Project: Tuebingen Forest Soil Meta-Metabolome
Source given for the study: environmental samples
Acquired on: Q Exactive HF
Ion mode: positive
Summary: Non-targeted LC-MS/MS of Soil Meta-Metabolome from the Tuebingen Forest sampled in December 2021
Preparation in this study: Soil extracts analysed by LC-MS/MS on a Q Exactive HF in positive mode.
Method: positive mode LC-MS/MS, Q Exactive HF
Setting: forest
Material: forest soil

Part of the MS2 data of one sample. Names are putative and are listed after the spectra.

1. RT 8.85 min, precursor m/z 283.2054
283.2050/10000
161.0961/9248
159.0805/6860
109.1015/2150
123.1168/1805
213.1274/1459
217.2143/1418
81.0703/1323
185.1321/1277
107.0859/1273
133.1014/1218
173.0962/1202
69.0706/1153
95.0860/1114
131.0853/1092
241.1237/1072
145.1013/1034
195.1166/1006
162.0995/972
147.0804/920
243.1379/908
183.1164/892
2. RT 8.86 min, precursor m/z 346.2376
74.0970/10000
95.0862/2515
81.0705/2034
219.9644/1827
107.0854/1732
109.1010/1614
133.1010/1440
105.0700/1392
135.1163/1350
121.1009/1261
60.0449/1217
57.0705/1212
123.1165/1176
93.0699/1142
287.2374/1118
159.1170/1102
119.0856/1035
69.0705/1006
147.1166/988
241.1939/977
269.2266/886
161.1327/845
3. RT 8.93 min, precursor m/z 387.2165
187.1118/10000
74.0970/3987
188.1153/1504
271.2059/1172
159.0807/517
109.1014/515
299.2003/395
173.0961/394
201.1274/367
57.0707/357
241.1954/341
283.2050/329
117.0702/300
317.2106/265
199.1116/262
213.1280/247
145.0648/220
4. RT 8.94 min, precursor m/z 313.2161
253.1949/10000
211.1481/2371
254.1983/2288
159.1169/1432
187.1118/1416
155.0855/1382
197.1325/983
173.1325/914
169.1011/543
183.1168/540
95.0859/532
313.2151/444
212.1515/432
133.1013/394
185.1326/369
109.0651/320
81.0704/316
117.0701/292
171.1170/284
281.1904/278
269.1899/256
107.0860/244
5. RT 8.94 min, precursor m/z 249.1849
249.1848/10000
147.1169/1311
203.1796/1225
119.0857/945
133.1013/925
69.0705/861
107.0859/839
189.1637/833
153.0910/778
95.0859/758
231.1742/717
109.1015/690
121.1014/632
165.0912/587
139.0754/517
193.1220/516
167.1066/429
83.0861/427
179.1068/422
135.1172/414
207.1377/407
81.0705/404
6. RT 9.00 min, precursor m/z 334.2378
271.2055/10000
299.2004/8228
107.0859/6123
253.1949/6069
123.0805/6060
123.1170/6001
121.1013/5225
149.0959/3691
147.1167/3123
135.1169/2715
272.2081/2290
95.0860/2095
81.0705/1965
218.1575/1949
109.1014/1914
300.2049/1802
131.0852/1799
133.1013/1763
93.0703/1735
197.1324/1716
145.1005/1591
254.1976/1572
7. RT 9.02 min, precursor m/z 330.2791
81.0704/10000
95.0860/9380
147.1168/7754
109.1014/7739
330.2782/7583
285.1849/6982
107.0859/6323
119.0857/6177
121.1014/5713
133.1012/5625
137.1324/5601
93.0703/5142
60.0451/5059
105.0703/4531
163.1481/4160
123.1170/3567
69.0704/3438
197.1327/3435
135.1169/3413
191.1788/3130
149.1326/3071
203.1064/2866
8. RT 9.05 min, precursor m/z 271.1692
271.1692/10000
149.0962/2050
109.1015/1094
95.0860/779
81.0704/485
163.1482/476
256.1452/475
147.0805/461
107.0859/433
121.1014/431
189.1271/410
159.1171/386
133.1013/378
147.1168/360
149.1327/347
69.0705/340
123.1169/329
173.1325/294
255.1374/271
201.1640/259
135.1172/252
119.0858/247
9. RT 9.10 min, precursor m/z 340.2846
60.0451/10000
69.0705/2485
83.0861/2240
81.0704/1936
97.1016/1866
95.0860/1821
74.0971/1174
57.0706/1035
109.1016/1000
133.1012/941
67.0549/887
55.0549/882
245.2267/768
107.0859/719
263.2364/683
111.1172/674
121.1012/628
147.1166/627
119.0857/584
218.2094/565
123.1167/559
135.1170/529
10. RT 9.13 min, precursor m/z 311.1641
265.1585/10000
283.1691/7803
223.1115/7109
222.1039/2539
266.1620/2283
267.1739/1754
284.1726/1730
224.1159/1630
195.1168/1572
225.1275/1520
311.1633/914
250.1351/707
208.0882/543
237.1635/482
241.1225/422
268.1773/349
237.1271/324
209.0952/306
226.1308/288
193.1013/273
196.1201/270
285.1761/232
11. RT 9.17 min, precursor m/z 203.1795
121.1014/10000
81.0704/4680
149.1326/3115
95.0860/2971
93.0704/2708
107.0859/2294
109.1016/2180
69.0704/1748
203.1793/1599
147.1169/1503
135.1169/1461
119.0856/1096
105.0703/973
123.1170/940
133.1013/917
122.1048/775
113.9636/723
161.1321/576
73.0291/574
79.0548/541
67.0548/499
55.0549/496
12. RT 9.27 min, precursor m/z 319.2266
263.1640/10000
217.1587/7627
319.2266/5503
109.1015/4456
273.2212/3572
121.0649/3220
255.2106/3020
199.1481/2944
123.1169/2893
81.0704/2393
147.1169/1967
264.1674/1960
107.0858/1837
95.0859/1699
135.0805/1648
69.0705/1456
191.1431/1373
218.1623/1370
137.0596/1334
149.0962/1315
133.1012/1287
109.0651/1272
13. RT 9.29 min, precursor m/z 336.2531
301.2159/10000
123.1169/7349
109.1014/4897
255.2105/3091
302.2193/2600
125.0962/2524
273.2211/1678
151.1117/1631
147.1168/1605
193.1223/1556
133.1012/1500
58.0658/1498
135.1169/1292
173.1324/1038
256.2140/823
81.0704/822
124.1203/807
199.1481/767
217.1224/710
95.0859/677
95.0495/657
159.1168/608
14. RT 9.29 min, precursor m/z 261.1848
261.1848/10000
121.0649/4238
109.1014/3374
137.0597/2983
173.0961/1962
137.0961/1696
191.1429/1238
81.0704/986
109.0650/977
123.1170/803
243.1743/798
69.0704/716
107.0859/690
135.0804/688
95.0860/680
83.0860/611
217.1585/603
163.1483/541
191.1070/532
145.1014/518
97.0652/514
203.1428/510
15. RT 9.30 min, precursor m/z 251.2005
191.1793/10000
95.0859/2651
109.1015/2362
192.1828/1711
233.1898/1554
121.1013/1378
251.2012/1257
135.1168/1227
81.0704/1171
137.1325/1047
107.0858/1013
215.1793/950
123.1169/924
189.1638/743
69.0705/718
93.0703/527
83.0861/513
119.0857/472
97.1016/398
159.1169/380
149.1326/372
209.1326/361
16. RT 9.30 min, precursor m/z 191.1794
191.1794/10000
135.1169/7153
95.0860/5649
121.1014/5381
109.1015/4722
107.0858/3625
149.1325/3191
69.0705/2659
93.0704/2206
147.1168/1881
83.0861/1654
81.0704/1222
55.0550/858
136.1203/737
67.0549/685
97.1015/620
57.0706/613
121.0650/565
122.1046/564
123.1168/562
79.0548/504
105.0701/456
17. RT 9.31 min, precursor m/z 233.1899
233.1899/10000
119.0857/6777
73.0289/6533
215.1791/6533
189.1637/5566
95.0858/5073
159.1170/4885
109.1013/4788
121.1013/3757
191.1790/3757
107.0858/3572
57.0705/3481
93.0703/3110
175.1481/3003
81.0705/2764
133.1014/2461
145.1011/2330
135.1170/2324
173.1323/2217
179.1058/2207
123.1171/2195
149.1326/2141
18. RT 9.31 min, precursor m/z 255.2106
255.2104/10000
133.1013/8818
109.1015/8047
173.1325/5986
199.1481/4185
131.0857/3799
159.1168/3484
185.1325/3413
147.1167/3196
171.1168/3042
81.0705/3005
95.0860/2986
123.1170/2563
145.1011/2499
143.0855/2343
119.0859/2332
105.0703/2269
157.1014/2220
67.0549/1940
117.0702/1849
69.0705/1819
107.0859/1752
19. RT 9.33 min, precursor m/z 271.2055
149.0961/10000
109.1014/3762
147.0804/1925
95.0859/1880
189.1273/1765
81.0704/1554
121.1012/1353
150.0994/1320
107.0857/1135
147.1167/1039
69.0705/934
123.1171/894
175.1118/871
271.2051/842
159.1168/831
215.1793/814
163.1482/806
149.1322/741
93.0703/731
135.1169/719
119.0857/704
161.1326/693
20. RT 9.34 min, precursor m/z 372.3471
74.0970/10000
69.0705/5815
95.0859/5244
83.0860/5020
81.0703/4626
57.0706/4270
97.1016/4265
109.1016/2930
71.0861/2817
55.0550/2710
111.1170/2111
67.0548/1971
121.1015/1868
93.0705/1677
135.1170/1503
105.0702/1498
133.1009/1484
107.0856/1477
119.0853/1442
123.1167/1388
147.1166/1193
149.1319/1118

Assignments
1 (283.2054): Composition C20H27O+; not identified further.
Assigned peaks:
  69.0706 C5H9+
  81.0703 C6H9+
  95.0860 C7H11+ (loss of C13H16O)
  107.0859 C8H11+ (loss of C12H16O)
  109.1015 C8H13+ (loss of C12H14O)
  123.1168 C9H15+ (loss of C11H12O)
  131.0853 C10H11+ (loss of C10H16O)
  145.1013 C11H13+ (loss of C9H14O)
  147.0804 C10H11O+ (loss of C10H16)
  159.0805 C11H11O+ (loss of C9H16)
  161.0961 C11H13O+ (loss of C9H14)
  173.0962 C12H13O+ (loss of C8H14)
  183.1164 C14H15+ (loss of C6H12O)
  185.1321 C14H17+ (loss of C6H10O)
  195.1166 C15H15+ (loss of C5H12O)
  213.1274 C15H17O+ (loss of C5H10)
  283.2050 C20H27O+ precursor
2 (346.2376): Composition C21H32NO3+; not identified further.
Assigned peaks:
  57.0705 C4H9+
  69.0705 C5H9+
  81.0705 C6H9+
  93.0699 C7H9+
  95.0862 C7H11+
  105.0700 C8H9+
  107.0854 C8H11+
  109.1010 C8H13+
  119.0856 C9H11+
  123.1165 C9H15+
  135.1163 C10H15+
  147.1166 C11H15+ (loss of C10H17NO3)
  159.1170 C12H15+ (loss of C9H17NO3)
  161.1327 C12H17+ (loss of C9H15NO3)
  269.2266 C20H29+ (loss of CH3NO3)
  287.2374 C20H31O+ (loss of CHNO2)
3 (387.2165): C23H31O5+; most likely C23H30O5 as [M+H]+. No structure assigned. Likely class: Prenol lipids. Confidence 0.95.
Assigned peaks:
  109.1014 C8H13+
  159.0807 C11H11O+
  187.1118 C13H15O+
  271.2059 C19H27O+ (loss of C4H4O4)
4 (313.2161): Composition C21H29O2+; not identified further. Confidence 1.00.
Assigned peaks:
  95.0859 C7H11+
  155.0855 C12H11+ (loss of C9H18O2)
  159.1169 C12H15+ (loss of C9H14O2)
  169.1011 C13H13+ (loss of C8H16O2)
  173.1325 C13H17+ (loss of C8H12O2)
  183.1168 C14H15+ (loss of C7H14O2)
  187.1118 C13H15O+ (loss of C8H14O)
  197.1325 C15H17+ (loss of C6H12O2)
  211.1481 C16H19+ (loss of C5H10O2)
  253.1949 C19H25+ (loss of C2H4O2)
  313.2151 C21H29O2+ precursor
5 (249.1849): Composition C16H25O2+; not identified further. Confidence 1.00.
Assigned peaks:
  69.0705 C5H9+ (loss of C11H16O2)
  81.0705 C6H9+ (loss of C10H16O2)
  83.0861 C6H11+ (loss of C10H14O2)
  95.0859 C7H11+ (loss of C9H14O2)
  107.0859 C8H11+ (loss of C8H14O2)
  109.1015 C8H13+ (loss of C8H12O2)
  119.0857 C9H11+ (loss of C7H14O2)
  135.1172 C10H15+ (loss of C6H10O2)
  139.0754 C8H11O2+ (loss of C8H14)
  147.1169 C11H15+ (loss of C5H10O2)
  153.0910 C9H13O2+ (loss of C7H12)
  165.0912 C10H13O2+ (loss of C6H12)
  167.1066 C10H15O2+ (loss of C6H10)
  179.1068 C11H15O2+ (loss of C5H10)
  189.1637 C14H21+ (loss of C2H4O2)
  193.1220 C12H17O2+ (loss of C4H8)
  203.1796 C15H23+ (loss of CH2O2)
  207.1377 C13H19O2+ (loss of C3H6)
  231.1742 C16H23O+ (loss of H2O)
  249.1848 C16H25O2+ precursor
6 (334.2378): Composition C20H32NO3+; not identified further. Confidence 1.00.
Assigned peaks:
  81.0705 C6H9+
  93.0703 C7H9+
  95.0860 C7H11+
  107.0859 C8H11+
  109.1014 C8H13+
  123.0805 C8H11O+
  123.1170 C9H15+
  131.0852 C10H11+
  135.1169 C10H15+ (loss of C10H17NO3)
  145.1005 C11H13+ (loss of C9H19NO3)
  147.1167 C11H15+ (loss of C9H17NO3)
  149.0959 C10H13O+ (loss of C10H19NO2)
  253.1949 C19H25+ (loss of CH7NO3)
  271.2055 C19H27O+ (loss of CH5NO2)
  299.2004 C20H27O2+ (loss of H2O + NH3)
7 (330.2791): Composition C22H36NO+; not identified further. Likely class: Prenol lipids. Confidence 0.97.
Assigned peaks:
  60.0451 C2H6NO+
  69.0704 C5H9+
  81.0704 C6H9+
  93.0703 C7H9+
  95.0860 C7H11+
  105.0703 C8H9+
  107.0859 C8H11+
  109.1014 C8H13+
  119.0857 C9H11+
  123.1170 C9H15+
  135.1169 C10H15+ (loss of C12H21NO)
  137.1324 C10H17+ (loss of C12H19NO)
  147.1168 C11H15+ (loss of C11H21NO)
  149.1326 C11H17+ (loss of C11H19NO)
  163.1481 C12H19+ (loss of C10H17NO)
  191.1788 C14H23+ (loss of C8H13NO)
  330.2782 C22H36NO+ precursor
8 (271.1692): Composition C18H23O2+; not identified further. Confidence 0.99.
Assigned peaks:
  69.0705 C5H9+
  81.0704 C6H9+ (loss of C12H14O2)
  95.0860 C7H11+ (loss of C11H12O2)
  107.0859 C8H11+ (loss of C10H12O2)
  109.1015 C8H13+ (loss of C10H10O2)
  119.0858 C9H11+ (loss of C9H12O2)
  123.1169 C9H15+ (loss of C9H8O2)
  135.1172 C10H15+ (loss of C8H8O2)
  147.0805 C10H11O+ (loss of C8H12O)
  147.1168 C11H15+ (loss of C7H8O2)
  149.0962 C10H13O+ (loss of C8H10O)
  149.1327 C11H17+ (loss of C7H6O2)
  159.1171 C12H15+ (loss of C6H8O2)
  163.1482 C12H19+ (loss of C6H4O2)
  173.1325 C13H17+ (loss of C5H6O2)
  189.1271 C13H17O+ (loss of C5H6O)
  201.1640 C15H21+ (loss of C3H2O2)
  255.1374 C17H19O2+ (loss of CH4)
  256.1452 C17H20O2+•
  271.1692 C18H23O2+ precursor
Ranked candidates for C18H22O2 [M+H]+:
  Cc1cc(C(C)c2cc(C)c(O)c(C)c2)cc(C)c1O: 0.11
  none of these: 0.89
9 (340.2846): Composition C20H38NO3+; not identified further.
Assigned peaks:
  55.0549 C4H7+
  57.0706 C4H9+
  60.0451 C2H6NO+
  67.0549 C5H7+
  69.0705 C5H9+
  74.0971 C4H12N+
  81.0704 C6H9+
  83.0861 C6H11+
  95.0860 C7H11+
  97.1016 C7H13+
  107.0859 C8H11+
  109.1016 C8H13+
  111.1172 C8H15+
  119.0857 C9H11+
  123.1167 C9H15+
  135.1170 C10H15+
  147.1166 C11H15+ (loss of C9H23NO3)
  245.2267 C18H29+ (loss of C2H9NO3)
  263.2364 C18H31O+ (loss of C2H7NO2)
10 (311.1641): Composition C20H23O3+; not identified further.
Assigned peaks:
  195.1168 C15H15+ (loss of C5H8O3)
  222.1039 C16H14O+•
  223.1115 C16H15O+ (loss of C4H8O2)
  225.1275 C16H17O+ (loss of C4H6O2)
  237.1635 C18H21+ (loss of C2H2O3)
  241.1225 C16H17O2+ (loss of C4H6O)
  265.1585 C19H21O+ (loss of CH2O2)
  267.1739 C19H23O+ (loss of CO2)
  283.1691 C19H23O2+ (loss of CO)
  311.1633 C20H23O3+ precursor
11 (203.1795): Composition C15H23+; not identified further. Confidence 1.00.
Assigned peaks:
  55.0549 C4H7+ (loss of C11H16)
  67.0548 C5H7+ (loss of C10H16)
  69.0704 C5H9+ (loss of C10H14)
  79.0548 C6H7+ (loss of C9H16)
  81.0704 C6H9+ (loss of C9H14)
  93.0704 C7H9+ (loss of C8H14)
  95.0860 C7H11+ (loss of C8H12)
  105.0703 C8H9+ (loss of C7H14)
  107.0859 C8H11+ (loss of C7H12)
  109.1016 C8H13+ (loss of C7H10)
  119.0856 C9H11+ (loss of C6H12)
  123.1170 C9H15+ (loss of C6H8)
  135.1169 C10H15+ (loss of C5H8)
  147.1169 C11H15+ (loss of C4H8)
  149.1326 C11H17+ (loss of C4H6)
  161.1321 C12H17+ (loss of C3H6)
  203.1793 C15H23+ precursor
12 (319.2266): Composition C20H31O3+; not identified further. Likely class: Prenol lipids. Confidence 1.00.
Assigned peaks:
  69.0705 C5H9+
  81.0704 C6H9+
  95.0859 C7H11+
  107.0858 C8H11+
  109.0651 C7H9O+
  109.1015 C8H13+
  121.0649 C8H9O+ (loss of C12H22O2)
  123.1169 C9H15+ (loss of C11H16O3)
  135.0805 C9H11O+ (loss of C11H20O2)
  137.0596 C8H9O2+ (loss of C12H22O)
  147.1169 C11H15+ (loss of C9H16O3)
  149.0962 C10H13O+ (loss of C10H18O2)
  191.1431 C13H19O+ (loss of C7H12O2)
  199.1481 C15H19+ (loss of C5H12O3)
  217.1587 C15H21O+ (loss of C5H10O2)
  255.2106 C19H27+ (loss of CH2O2 + H2O)
  263.1640 C16H23O3+ (loss of C4H8)
  273.2212 C19H29O+ (loss of CH2O2)
  319.2266 C20H31O3+ precursor
13 (336.2531): C20H34NO3+; most likely C20H30O3 as [M+NH4]+. No structure assigned.
Assigned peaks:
  81.0704 C6H9+
  95.0495 C6H7O+
  95.0859 C7H11+
  109.1014 C8H13+
  123.1169 C9H15+
  125.0962 C8H13O+
  135.1169 C10H15+
  147.1168 C11H15+ (loss of C9H19NO3)
  151.1117 C10H15O+ (loss of C10H19NO2)
  159.1168 C12H15+ (loss of C8H19NO3)
  173.1324 C13H17+ (loss of C7H17NO3)
  193.1223 C12H17O2+ (loss of C8H17NO)
  255.2105 C19H27+ (loss of CH7NO3)
  273.2211 C19H29O+ (loss of CH5NO2)
  301.2159 C20H29O2+ (loss of H2O + NH3)
14 (261.1848): C17H25O2+; most likely C17H24O2 as [M+H]+. No structure assigned. Confidence 0.72.
Assigned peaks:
  69.0704 C5H9+ (loss of C12H16O2)
  81.0704 C6H9+ (loss of C11H16O2)
  83.0860 C6H11+ (loss of C11H14O2)
  95.0860 C7H11+ (loss of C10H14O2)
  97.0652 C6H9O+ (loss of C11H16O)
  107.0859 C8H11+ (loss of C9H14O2)
  109.0650 C7H9O+ (loss of C10H16O)
  109.1014 C8H13+ (loss of C9H12O2)
  121.0649 C8H9O+ (loss of C9H16O)
  123.1170 C9H15+ (loss of C8H10O2)
  135.0804 C9H11O+ (loss of C8H14O)
  137.0597 C8H9O2+ (loss of C9H16)
  137.0961 C9H13O+ (loss of C8H12O)
  145.1014 C11H13+ (loss of C6H12O2)
  163.1483 C12H19+ (loss of C5H6O2)
  173.0961 C12H13O+ (loss of C5H12O)
  191.1070 C12H15O2+ (loss of C5H10)
  191.1429 C13H19O+ (loss of C4H6O)
  203.1428 C14H19O+ (loss of C3H6O)
  217.1585 C15H21O+ (loss of C2H4O)
  243.1743 C17H23O+ (loss of H2O)
  261.1848 C17H25O2+ precursor
15 (251.2005): C16H27O2+; most likely C16H26O2 as [M+H]+. No structure assigned. Confidence 0.97.
Assigned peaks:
  69.0705 C5H9+ (loss of C11H18O2)
  81.0704 C6H9+ (loss of C10H18O2)
  83.0861 C6H11+ (loss of C10H16O2)
  93.0703 C7H9+ (loss of C9H18O2)
  95.0859 C7H11+ (loss of C9H16O2)
  107.0858 C8H11+ (loss of C8H16O2)
  109.1015 C8H13+ (loss of C8H14O2)
  119.0857 C9H11+ (loss of C7H16O2)
  123.1169 C9H15+ (loss of C7H12O2)
  135.1168 C10H15+ (loss of C6H12O2)
  137.1325 C10H17+ (loss of C6H10O2)
  189.1638 C14H21+ (loss of C2H6O2)
  191.1793 C14H23+ (loss of C2H4O2)
  215.1793 C16H23+ (loss of 2 H2O)
  233.1898 C16H25O+ (loss of H2O)
  251.2012 C16H27O2+ precursor
Ranked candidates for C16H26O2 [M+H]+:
  Sclareolide, CC1(C)CCCC2(C)C1CCC1(C)OC(=O)CC12: 0.38
  CC1CCC2C(C)(C)CCCC23CC(=O)OC13C: 0.04
  CC1CC2C(C)(C)CCCC2(C)C2CC(=O)OC12: 0.04
  CC1CCCC2(C)C1CCC(C)C21CCC(=O)O1: 0.03
  none of these: 0.51
16 (191.1794): Composition C14H23+; not identified further. Possibly an in-source product of 15.
Assigned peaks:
  55.0550 C4H7+ (loss of C10H16)
  57.0706 C4H9+ (loss of C10H14)
  67.0549 C5H7+ (loss of C9H16)
  69.0705 C5H9+ (loss of C9H14)
  79.0548 C6H7+ (loss of C8H16)
  81.0704 C6H9+ (loss of C8H14)
  83.0861 C6H11+ (loss of C8H12)
  93.0704 C7H9+ (loss of C7H14)
  95.0860 C7H11+ (loss of C7H12)
  97.1015 C7H13+ (loss of C7H10)
  105.0701 C8H9+ (loss of C6H14)
  107.0858 C8H11+ (loss of C6H12)
  109.1015 C8H13+ (loss of C6H10)
  123.1168 C9H15+ (loss of C5H8)
  135.1169 C10H15+ (loss of C4H8)
  147.1168 C11H15+ (loss of C3H8)
  149.1325 C11H17+ (loss of C3H6)
  191.1794 C14H23+ precursor
17 (233.1899): Composition C16H25O+; not identified further. Confidence 1.00.
Assigned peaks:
  57.0705 C4H9+ (loss of C12H16O)
  81.0705 C6H9+ (loss of C10H16O)
  93.0703 C7H9+ (loss of C9H16O)
  95.0858 C7H11+ (loss of C9H14O)
  107.0858 C8H11+ (loss of C8H14O)
  109.1013 C8H13+ (loss of C8H12O)
  119.0857 C9H11+ (loss of C7H14O)
  123.1171 C9H15+ (loss of C7H10O)
  135.1170 C10H15+ (loss of C6H10O)
  145.1011 C11H13+ (loss of C5H12O)
  149.1326 C11H17+ (loss of C5H8O)
  159.1170 C12H15+ (loss of C4H10O)
  173.1323 C13H17+ (loss of C3H8O)
  175.1481 C13H19+ (loss of C3H6O)
  189.1637 C14H21+ (loss of C2H4O)
  191.1790 C14H23+ (loss of C2H2O)
  215.1791 C16H23+ (loss of H2O)
  233.1899 C16H25O+ precursor
18 (255.2106): Composition C19H27+; not identified further. Possibly formed in the source. Confidence 1.00.
Assigned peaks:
  67.0549 C5H7+ (loss of C14H20)
  69.0705 C5H9+ (loss of C14H18)
  81.0705 C6H9+ (loss of C13H18)
  95.0860 C7H11+ (loss of C12H16)
  105.0703 C8H9+ (loss of C11H18)
  107.0859 C8H11+ (loss of C11H16)
  109.1015 C8H13+ (loss of C11H14)
  117.0702 C9H9+ (loss of C10H18)
  119.0859 C9H11+ (loss of C10H16)
  123.1170 C9H15+ (loss of C10H12)
  131.0857 C10H11+ (loss of C9H16)
  143.0855 C11H11+ (loss of C8H16)
  145.1011 C11H13+ (loss of C8H14)
  147.1167 C11H15+ (loss of C8H12)
  157.1014 C12H13+ (loss of C7H14)
  159.1168 C12H15+ (loss of C7H12)
  171.1168 C13H15+ (loss of C6H12)
  173.1325 C13H17+ (loss of C6H10)
  185.1325 C14H17+ (loss of C5H10)
  199.1481 C15H19+ (loss of C4H8)
  255.2104 C19H27+ precursor
19 (271.2055): Composition C19H27O+; not identified further. Confidence 1.00.
Assigned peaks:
  69.0705 C5H9+
  81.0704 C6H9+ (loss of C13H18O)
  93.0703 C7H9+ (loss of C12H18O)
  95.0859 C7H11+ (loss of C12H16O)
  107.0857 C8H11+ (loss of C11H16O)
  109.1014 C8H13+ (loss of C11H14O)
  119.0857 C9H11+ (loss of C10H16O)
  123.1171 C9H15+ (loss of C10H12O)
  135.1169 C10H15+ (loss of C9H12O)
  147.0804 C10H11O+ (loss of C9H16)
  147.1167 C11H15+ (loss of C8H12O)
  149.0961 C10H13O+ (loss of C9H14)
  149.1322 C11H17+ (loss of C8H10O)
  159.1168 C12H15+ (loss of C7H12O)
  161.1326 C12H17+ (loss of C7H10O)
  163.1482 C12H19+ (loss of C7H8O)
  175.1118 C12H15O+ (loss of C7H12)
  189.1273 C13H17O+ (loss of C6H10)
  215.1793 C16H23+ (loss of C3H4O)
  271.2051 C19H27O+ precursor
20 (372.3471): Composition C22H46NO3+; not identified further. Confidence 0.99.
Assigned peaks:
  55.0550 C4H7+
  57.0706 C4H9+
  67.0548 C5H7+
  69.0705 C5H9+
  71.0861 C5H11+
  81.0703 C6H9+
  83.0860 C6H11+
  93.0705 C7H9+
  95.0859 C7H11+
  97.1016 C7H13+
  105.0702 C8H9+
  107.0856 C8H11+
  109.1016 C8H13+
  111.1170 C8H15+
  119.0853 C9H11+
  123.1167 C9H15+
  135.1170 C10H15+
  147.1166 C11H15+
  149.1319 C11H17+
